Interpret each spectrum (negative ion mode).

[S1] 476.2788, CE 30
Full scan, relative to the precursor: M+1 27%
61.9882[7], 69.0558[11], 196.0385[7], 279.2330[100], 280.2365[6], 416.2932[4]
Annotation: lysophosphatidylethanolamine; LPE 18:2; C23H44NO7P; [M-H]-. The chain is known only by its carbons and double bonds. RT = 3.7 min.
Peaks: 279.2330 C18H31O2-; 196.0385 C5H11NO5P-

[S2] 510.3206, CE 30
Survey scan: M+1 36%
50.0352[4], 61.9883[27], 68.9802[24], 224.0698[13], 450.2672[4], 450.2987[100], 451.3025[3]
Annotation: Composition C24H49NO8P-; not identified further. Class: Glycerophospholipids. (p = 0.99). RT = 3.9 min.
Peaks: 450.2987 C22H45NO6P- (C2H4O2 lost); 224.0698 C7H15NO5P-

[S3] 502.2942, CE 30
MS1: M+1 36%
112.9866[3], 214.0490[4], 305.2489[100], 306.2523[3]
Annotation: lysophosphatidylethanolamine; LPE 20:3; C25H46NO7P; [M-H]-. Double-bond position and branching are not determined. RT = 4.0 min.
Peaks: 305.2489 C20H33O2-

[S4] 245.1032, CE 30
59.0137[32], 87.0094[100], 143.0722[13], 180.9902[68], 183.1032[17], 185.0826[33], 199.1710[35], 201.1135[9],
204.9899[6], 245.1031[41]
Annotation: Composition C11H17O6-; not identified further. (p = 1.00). RT = 4.1 min.
Peaks: 245.1031 C11H17O6- (precursor); 201.1135 C10H17O4- (CO2 lost); 185.0826 C9H13O4- (C2H4O2 lost); 183.1032 C10H15O3- (CH2O3 lost); 143.0722 C7H11O3-; 87.0094 C3H3O3-; 59.0137 C2H3O2-

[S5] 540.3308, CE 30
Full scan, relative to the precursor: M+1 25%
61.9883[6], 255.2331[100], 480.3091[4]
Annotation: lysophosphatidylcholine; LPC 16:0; C24H50NO7P; [M+HCOO]-. The spectrum gives chain length, not branching or attachment site. RT = 4.3 min.
Peaks: 255.2331 C16H31O2-

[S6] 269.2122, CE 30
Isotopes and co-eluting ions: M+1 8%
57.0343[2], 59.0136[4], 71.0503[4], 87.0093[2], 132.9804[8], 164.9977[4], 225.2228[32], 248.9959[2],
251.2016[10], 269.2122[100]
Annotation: Likely formula C16H30O3 ([M-H]-, ion C16H29O3-). (p = 0.97). RT = 4.6 min.
Peaks: 269.2122 C16H29O3- (precursor); 251.2016 C16H27O2- (H2O lost); 225.2228 C15H29O- (CO2 lost); 87.0093 C3H3O3-; 71.0503 C4H7O-; 59.0136 C2H3O2-; 57.0343 C3H5O-
Candidates for C16H30O3 [M-H]-, with the chance of each: 4-keto palmitic acid, CCCCCCCCCCCCC(=O)CCC(=O)O: 13%; 14-oxohexadecanoic acid, CCC(=O)CCCCCCCCCCCCC(=O)O: 3%; something else: 84%

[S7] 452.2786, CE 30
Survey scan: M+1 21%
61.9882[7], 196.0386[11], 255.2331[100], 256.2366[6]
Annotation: Fragments are those of a lysophosphatidylethanolamine. Mass fits LPE 16:0, C21H44NO7P, as [M-H]-. RT = 4.9 min.
Peaks: 255.2331 C16H31O2-; 196.0386 C5H11NO5P-

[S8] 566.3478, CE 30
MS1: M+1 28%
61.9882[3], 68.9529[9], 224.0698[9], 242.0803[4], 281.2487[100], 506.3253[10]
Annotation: [M+HCOO]- of LPC 18:1, C26H52NO7P (rule-based lipid annotation). The chain is known only by its carbons and double bonds. RT = 5.0 min.
Peaks: 506.3253 C25H49NO7P- (C2H4O2 lost); 281.2487 C18H33O2-; 224.0698 C7H15NO5P-

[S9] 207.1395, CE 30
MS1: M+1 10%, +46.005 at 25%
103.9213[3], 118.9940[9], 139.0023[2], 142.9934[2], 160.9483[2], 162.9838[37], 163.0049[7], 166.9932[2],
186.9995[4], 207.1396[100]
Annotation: No annotation. RT = 5.1 min

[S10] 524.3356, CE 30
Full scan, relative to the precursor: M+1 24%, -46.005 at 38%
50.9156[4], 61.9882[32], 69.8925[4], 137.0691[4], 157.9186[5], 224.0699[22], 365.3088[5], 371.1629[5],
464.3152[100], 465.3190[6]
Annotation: Composition C25H51NO8P-; not identified further. Class: Glycerophospholipids. (p = 0.99). RT = 5.3 min.
Peaks: 464.3152 C23H47NO6P- (C2H4O2 lost); 224.0699 C7H15NO5P-

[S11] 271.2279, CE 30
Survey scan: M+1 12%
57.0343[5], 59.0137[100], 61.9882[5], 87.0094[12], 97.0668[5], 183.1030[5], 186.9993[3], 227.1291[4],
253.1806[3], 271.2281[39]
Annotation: Composition C16H31O3-; not identified further. (p = 0.98). RT = 5.4 min.
Peaks: 271.2281 C16H31O3- (precursor); 97.0668 C6H9O-; 87.0094 C3H3O3-; 59.0137 C2H3O2-; 57.0343 C3H5O-

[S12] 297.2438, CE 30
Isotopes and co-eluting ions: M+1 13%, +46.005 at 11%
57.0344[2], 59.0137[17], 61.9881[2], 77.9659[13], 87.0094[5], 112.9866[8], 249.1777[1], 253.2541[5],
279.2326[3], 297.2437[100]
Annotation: Likely formula C18H34O3 ([M-H]-, ion C18H33O3-). (p = 0.92). RT = 5.6 min.
Peaks: 297.2437 C18H33O3- (precursor); 279.2326 C18H31O2- (H2O lost); 253.2541 C17H33O- (CO2 lost); 87.0094 C3H3O3-; 59.0137 C2H3O2-; 57.0344 C3H5O-
Candidates for C18H34O3 [M-H]-, with the chance of each: 12-Oxooctadecanoic acid, CCCCCCC(=O)CCCCCCCCCCC(=O)O: 21%; 10-Oxooctadecanoic acid, CCCCCCCCC(=O)CCCCCCCCC(=O)O: 8%; 4-Oxooctadecanoic acid, CCCCCCCCCCCCCCC(=O)CCC(=O)O: 7%; 18-oxooctadecanoic acid, O=CCCCCCCCCCCCCCCCCC(=O)O: 7%; something else: 57%

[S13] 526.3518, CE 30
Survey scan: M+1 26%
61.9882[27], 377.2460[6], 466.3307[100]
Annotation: Composition C25H53NO8P-; not identified further. Class: Glycerophospholipids. (p = 0.99). RT = 5.7 min.
Peaks: 466.3307 C23H49NO6P- (C2H4O2 lost); 377.2460 C19H38O5P-

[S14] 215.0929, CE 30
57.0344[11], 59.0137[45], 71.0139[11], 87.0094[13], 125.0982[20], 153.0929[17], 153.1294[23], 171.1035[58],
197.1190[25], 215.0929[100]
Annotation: Composition C10H15O5-; not identified further. (p = 1.00). RT = 5.7 min.
Peaks: 215.0929 C10H15O5- (precursor); 171.1035 C9H15O3- (CO2 lost); 153.0929 C9H13O2- (CH2O3 lost); 125.0982 C8H13O- (C2H2O4 lost); 87.0094 C3H3O3-; 71.0139 C3H3O2-; 59.0137 C2H3O2-; 57.0344 C3H5O-

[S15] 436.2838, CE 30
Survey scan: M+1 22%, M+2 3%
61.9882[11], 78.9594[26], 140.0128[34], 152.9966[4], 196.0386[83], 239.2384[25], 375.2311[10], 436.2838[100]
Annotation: Composition C21H43NO6P-; not identified further. Class: Glycerophospholipids. (p = 1.00). RT = 5.8 min.
Peaks: 436.2838 C21H43NO6P- (precursor); 375.2311 C19H36O5P- (C2H7NO lost); 239.2384 C16H31O-; 196.0386 C5H11NO5P-; 152.9966 C3H6O5P-; 140.0128 C2H7NO4P-; 78.9594 O3P-

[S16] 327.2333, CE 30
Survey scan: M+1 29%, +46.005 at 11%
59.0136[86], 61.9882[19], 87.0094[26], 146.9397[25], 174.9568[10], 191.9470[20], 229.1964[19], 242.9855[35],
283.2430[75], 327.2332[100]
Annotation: Composition C22H31O2-; not identified further. Class: Fatty Acyls. (p = 0.99). RT = 6.0 min.
Peaks: 327.2332 C22H31O2- (precursor); 283.2430 C21H31- (CO2 lost); 229.1964 C17H25- (C5H6O2 lost); 59.0136 C2H3O2-

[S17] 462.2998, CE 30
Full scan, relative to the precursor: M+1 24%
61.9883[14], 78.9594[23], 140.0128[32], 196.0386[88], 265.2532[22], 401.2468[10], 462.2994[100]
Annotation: Composition C23H45NO6P-; not identified further. Class: Glycerophospholipids. (p = 0.99). RT = 6.0 min.
Peaks: 462.2994 C23H45NO6P- (precursor); 401.2468 C21H38O5P- (C2H7NO lost); 265.2532 C18H33O-; 196.0386 C5H11NO5P-; 140.0128 C2H7NO4P-; 78.9594 O3P-

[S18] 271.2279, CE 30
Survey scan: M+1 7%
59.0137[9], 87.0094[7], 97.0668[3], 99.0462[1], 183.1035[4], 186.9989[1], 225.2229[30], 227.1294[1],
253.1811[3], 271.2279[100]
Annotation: Composition C16H31O3-; not identified further. Class: Fatty Acyls. (p = 0.99). RT = 6.1 min.
Peaks: 271.2279 C16H31O3- (precursor); 225.2229 C15H29O- (CH2O2 lost); 99.0462 C5H7O2-; 97.0668 C6H9O-; 87.0094 C3H3O3-; 59.0137 C2H3O2-

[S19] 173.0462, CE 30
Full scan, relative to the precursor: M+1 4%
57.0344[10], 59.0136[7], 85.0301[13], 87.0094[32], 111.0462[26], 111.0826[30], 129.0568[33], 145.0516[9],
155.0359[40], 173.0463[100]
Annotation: Composition C7H9O5-; not identified further. (p = 0.91). RT = 6.5 min.
Peaks: 173.0463 C7H9O5- (precursor); 155.0359 C7H7O4- (H2O lost); 145.0516 C6H9O4- (CO lost); 129.0568 C6H9O3- (CO2 lost); 111.0462 C6H7O2- (CH2O3 lost); 87.0094 C3H3O3- (C4H6O2 lost); 85.0301 C4H5O2- (C3H4O3 lost); 59.0136 C2H3O2-; 57.0344 C3H5O-

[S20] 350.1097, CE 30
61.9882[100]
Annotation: Level 4: C13H20NO10-. RT = 6.5 min

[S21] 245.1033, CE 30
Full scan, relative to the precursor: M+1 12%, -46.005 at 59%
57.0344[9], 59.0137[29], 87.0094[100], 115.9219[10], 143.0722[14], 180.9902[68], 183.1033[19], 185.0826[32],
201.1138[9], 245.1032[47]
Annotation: Composition C11H17O6-; not identified further. (p = 1.00). RT = 6.6 min.
Peaks: 245.1032 C11H17O6- (precursor); 201.1138 C10H17O4- (CO2 lost); 185.0826 C9H13O4- (C2H4O2 lost); 183.1033 C10H15O3- (CH2O3 lost); 143.0722 C7H11O3-; 87.0094 C3H3O3-; 59.0137 C2H3O2-; 57.0344 C3H5O-

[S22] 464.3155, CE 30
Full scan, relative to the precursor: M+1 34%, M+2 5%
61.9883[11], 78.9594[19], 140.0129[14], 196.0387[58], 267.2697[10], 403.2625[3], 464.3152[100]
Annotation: Composition C23H47NO6P-; not identified further. Class: Glycerophospholipids. (p = 1.00). RT = 9.7 min.
Peaks: 464.3152 C23H47NO6P- (precursor); 403.2625 C21H40O5P- (C2H7NO lost); 267.2697 C18H35O-; 196.0387 C5H11NO5P-; 140.0129 C2H7NO4P-; 78.9594 O3P-

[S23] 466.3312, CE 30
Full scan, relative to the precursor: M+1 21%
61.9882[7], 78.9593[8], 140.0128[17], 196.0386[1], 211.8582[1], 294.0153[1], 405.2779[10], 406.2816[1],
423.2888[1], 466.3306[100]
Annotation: Composition C23H49NO6P-; not identified further. (p = 1.00). RT = 10.1 min.
Peaks: 466.3306 C23H49NO6P- (precursor); 423.2888 C21H44O6P- (C2H5N lost); 405.2779 C21H42O5P- (C2H7NO lost); 196.0386 C5H11NO5P-; 140.0128 C2H7NO4P-; 78.9593 O3P-

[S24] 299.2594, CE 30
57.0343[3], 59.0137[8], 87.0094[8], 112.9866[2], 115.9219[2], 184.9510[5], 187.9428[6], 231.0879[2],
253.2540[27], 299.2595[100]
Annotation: Composition C18H35O3-; not identified further. Class: Fatty Acyls. (p = 0.99). RT = 10.2 min.
Peaks: 299.2595 C18H35O3- (precursor); 253.2540 C17H33O- (CH2O2 lost); 87.0094 C3H3O3-; 59.0137 C2H3O2-; 57.0343 C3H5O-

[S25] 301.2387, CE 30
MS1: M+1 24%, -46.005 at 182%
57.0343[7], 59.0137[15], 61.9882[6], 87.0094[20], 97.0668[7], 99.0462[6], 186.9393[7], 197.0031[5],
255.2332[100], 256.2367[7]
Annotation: Composition C17H33O4-; not identified further. (p = 1.00). RT = 10.5 min.
Peaks: 255.2332 C16H31O2- (CH2O2 lost); 99.0462 C5H7O2-; 97.0668 C6H9O-; 87.0094 C3H3O3-; 59.0137 C2H3O2-; 57.0343 C3H5O-

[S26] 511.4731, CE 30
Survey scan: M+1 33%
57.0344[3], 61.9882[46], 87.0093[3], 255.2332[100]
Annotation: Composition C32H63O4-; not identified further. (p = 0.99). RT = 10.6 min.
Peaks: 255.2332 C16H31O2-

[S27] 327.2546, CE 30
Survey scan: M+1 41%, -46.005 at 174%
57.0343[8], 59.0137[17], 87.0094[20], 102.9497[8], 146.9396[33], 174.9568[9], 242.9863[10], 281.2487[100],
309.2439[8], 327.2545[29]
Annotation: Composition C19H35O4-; not identified further. (p = 0.93). RT = 10.7 min.
Peaks: 327.2545 C19H35O4- (precursor); 309.2439 C19H33O3- (H2O lost); 281.2487 C18H33O2- (CH2O2 lost); 87.0094 C3H3O3-; 59.0137 C2H3O2-; 57.0343 C3H5O-

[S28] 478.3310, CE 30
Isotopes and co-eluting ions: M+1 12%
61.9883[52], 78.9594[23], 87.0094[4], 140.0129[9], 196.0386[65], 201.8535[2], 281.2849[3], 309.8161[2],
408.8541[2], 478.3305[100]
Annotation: Composition C24H49NO6P-; not identified further. Class: Glycerophospholipids. (p = 0.99). RT = 11.7 min.
Peaks: 478.3305 C24H49NO6P- (precursor); 281.2849 C19H37O-; 196.0386 C5H11NO5P-; 140.0129 C2H7NO4P-; 87.0094 C3H3O3-; 78.9594 O3P-

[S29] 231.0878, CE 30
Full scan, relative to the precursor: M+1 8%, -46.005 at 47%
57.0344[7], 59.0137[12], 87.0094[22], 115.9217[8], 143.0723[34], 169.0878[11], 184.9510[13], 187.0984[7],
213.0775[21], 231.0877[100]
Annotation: Composition C10H15O6-; not identified further. (p = 1.00). RT = 11.9 min.
Peaks: 231.0877 C10H15O6- (precursor); 213.0775 C10H13O5- (H2O lost); 187.0984 C9H15O4- (CO2 lost); 169.0878 C9H13O3- (CH2O3 lost); 143.0723 C7H11O3- (C3H4O3 lost); 87.0094 C3H3O3-; 59.0137 C2H3O2-; 57.0344 C3H5O-

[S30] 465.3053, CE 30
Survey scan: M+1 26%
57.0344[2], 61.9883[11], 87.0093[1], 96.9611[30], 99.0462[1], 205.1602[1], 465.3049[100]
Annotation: Composition C27H45O4S-; not identified further. Class: Steroids and steroid derivatives. (p = 0.97). RT = 12.3 min.
Peaks: 465.3049 C27H45O4S- (precursor); 96.9611 HO4S-; 57.0344 C3H5O-

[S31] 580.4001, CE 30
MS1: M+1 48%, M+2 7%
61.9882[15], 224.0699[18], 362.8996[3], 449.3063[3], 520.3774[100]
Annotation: Unknown. RT = 12.6 min

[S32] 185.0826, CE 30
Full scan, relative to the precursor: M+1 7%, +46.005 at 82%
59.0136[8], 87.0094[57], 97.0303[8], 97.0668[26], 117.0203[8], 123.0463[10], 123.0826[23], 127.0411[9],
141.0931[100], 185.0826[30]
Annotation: Composition C9H13O4-; not identified further. (p = 0.91). RT = 13.5 min.
Peaks: 185.0826 C9H13O4- (precursor); 141.0931 C8H13O2- (CO2 lost); 127.0411 C6H7O3- (C3H6O lost); 123.0826 C8H11O- (CH2O3 lost); 117.0203 C4H5O4- (C5H8 lost); 97.0668 C6H9O- (C3H4O3 lost); 97.0303 C5H5O2- (C4H8O2 lost); 87.0094 C3H3O3- (C6H10O lost); 59.0136 C2H3O2-

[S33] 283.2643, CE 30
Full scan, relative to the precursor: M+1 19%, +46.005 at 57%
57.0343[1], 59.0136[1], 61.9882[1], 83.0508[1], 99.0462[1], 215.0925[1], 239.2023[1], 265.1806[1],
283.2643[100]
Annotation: Composition C18H35O2-; not identified further. Possibly formed in the source. (p = 0.97). RT = 13.5 min.
Peaks: 283.2643 C18H35O2- (precursor); 239.2023 C15H27O2- (C3H8 lost); 99.0462 C5H7O2-; 83.0508 C5H7O-; 59.0136 C2H3O2-; 57.0343 C3H5O-

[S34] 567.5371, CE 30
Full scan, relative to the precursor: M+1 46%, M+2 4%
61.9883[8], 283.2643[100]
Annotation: Composition C36H71O4-; not identified further. (p = 0.95). RT = 13.5 min.
Peaks: 283.2643 C18H35O2-

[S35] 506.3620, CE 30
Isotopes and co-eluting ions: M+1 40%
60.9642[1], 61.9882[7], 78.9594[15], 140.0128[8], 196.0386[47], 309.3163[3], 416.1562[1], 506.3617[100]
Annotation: Composition C26H53NO6P-; not identified further. (p = 0.96). RT = 14.3 min.
Peaks: 506.3617 C26H53NO6P- (precursor); 309.3163 C21H41O-; 196.0386 C5H11NO5P-; 140.0128 C2H7NO4P-; 78.9594 O3P-

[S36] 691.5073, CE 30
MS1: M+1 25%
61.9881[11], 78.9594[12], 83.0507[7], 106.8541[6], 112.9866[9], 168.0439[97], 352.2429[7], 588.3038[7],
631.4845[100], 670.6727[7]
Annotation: Composition C36H72N2O8P-; not identified further. Class: Sphingolipids. (p = 0.99). RT = 14.4 min.
Peaks: 631.4845 C34H68N2O6P- (C2H4O2 lost); 168.0439 C4H11NO4P-; 83.0507 C5H7O-; 78.9594 O3P-

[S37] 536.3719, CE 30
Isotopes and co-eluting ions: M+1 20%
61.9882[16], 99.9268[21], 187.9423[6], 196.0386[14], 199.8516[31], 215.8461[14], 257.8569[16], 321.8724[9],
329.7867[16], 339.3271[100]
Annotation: Lipid: LPE 22:0 (C27H56NO7P, [M-H]-). The spectrum gives chain length, not branching or attachment site. RT = 14.6 min.
Peaks: 339.3271 C22H43O2-; 196.0386 C5H11NO5P-

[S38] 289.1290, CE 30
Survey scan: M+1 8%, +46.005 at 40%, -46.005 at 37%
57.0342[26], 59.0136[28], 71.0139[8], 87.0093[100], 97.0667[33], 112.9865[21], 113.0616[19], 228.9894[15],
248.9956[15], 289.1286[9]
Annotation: Ion formula probably C13H21O7-. (p = 0.72). RT = 14.9 min.
Peaks: 289.1286 C13H21O7- (precursor); 113.0616 C6H9O2-; 97.0667 C6H9O-; 87.0093 C3H3O3-; 71.0139 C3H3O2-; 59.0136 C2H3O2-; 57.0342 C3H5O-

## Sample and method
Sample origin: Homo sapiens
Instrument: Thermo Q Exactive Orbitrap
Sample: material: pancreatic cancer cells; strain: MiaPaCa-2; extract: methanol/MTBE/water lipid extraction (upper MTBE phase); chromatography: Reversed phase; Cadenza CD-C18 HPLC column (3.0 μm) 2.0 mm i.d. x 150 mm length (Imtakt, CD025)
Title: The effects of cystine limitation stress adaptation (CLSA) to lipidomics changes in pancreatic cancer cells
